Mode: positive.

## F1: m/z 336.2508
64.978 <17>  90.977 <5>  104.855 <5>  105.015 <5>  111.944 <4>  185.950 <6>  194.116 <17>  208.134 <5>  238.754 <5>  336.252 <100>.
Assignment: No confident match or formula. Retention 8.5 min.

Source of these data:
Instrument: Q Exactive
Dose: 10 ug/ml
Study: samples run for paper
